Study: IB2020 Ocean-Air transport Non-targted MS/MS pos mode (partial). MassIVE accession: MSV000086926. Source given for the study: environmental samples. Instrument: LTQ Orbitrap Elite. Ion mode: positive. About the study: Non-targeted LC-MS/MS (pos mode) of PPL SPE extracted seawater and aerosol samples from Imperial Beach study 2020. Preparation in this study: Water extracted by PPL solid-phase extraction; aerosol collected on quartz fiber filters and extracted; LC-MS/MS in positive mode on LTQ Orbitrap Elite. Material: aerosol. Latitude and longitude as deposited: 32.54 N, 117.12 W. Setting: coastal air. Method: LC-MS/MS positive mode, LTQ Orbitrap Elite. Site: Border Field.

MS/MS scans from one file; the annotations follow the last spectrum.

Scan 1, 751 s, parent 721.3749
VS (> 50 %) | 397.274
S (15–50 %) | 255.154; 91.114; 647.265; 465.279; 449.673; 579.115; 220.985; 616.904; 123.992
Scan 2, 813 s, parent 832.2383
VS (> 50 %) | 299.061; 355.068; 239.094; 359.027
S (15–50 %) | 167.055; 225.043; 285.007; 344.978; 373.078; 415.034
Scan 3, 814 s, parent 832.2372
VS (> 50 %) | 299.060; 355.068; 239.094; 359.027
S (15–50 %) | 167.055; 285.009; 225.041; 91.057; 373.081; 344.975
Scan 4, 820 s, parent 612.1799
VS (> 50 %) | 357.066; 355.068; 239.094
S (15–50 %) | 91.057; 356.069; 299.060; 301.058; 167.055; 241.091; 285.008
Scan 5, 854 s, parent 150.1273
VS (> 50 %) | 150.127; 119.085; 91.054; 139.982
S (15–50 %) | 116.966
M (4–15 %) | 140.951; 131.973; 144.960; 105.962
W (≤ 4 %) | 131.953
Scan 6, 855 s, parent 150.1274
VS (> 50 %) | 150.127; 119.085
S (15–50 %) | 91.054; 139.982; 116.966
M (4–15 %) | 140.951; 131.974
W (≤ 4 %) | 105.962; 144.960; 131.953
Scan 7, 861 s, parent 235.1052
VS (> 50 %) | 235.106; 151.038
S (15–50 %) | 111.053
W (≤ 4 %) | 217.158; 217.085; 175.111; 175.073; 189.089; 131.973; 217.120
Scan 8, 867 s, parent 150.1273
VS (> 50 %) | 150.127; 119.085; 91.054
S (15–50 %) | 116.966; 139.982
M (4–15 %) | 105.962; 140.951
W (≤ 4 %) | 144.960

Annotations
1 (721.3749): No annotation.
2 (832.2383): No confident match or formula.
3 (832.2372): Unassigned.
4 (612.1799): No confident match or formula.
5 (150.1273): Ion formula C10H16N+; adduct and structure open. Class: Benzene and substituted derivatives.
Peak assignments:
150.127 C10H16N+ precursor
119.085 C9H11+ (CH5N lost)
91.054 C7H7+ (C3H9N lost)
6 (150.1274): Ion formula C10H16N+; adduct and structure open. Class: Benzene and substituted derivatives.
Peak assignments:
150.127 C10H16N+ precursor
119.085 C9H11+ (CH5N lost)
91.054 C7H7+ (C3H9N lost)
7 (235.1052): Unassigned.
8 (150.1273): Ion formula C10H16N+; adduct and structure open. Class: Benzene and substituted derivatives.
Peak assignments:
150.127 C10H16N+ precursor
119.085 C9H11+ (CH5N lost)
91.054 C7H7+ (C3H9N lost)
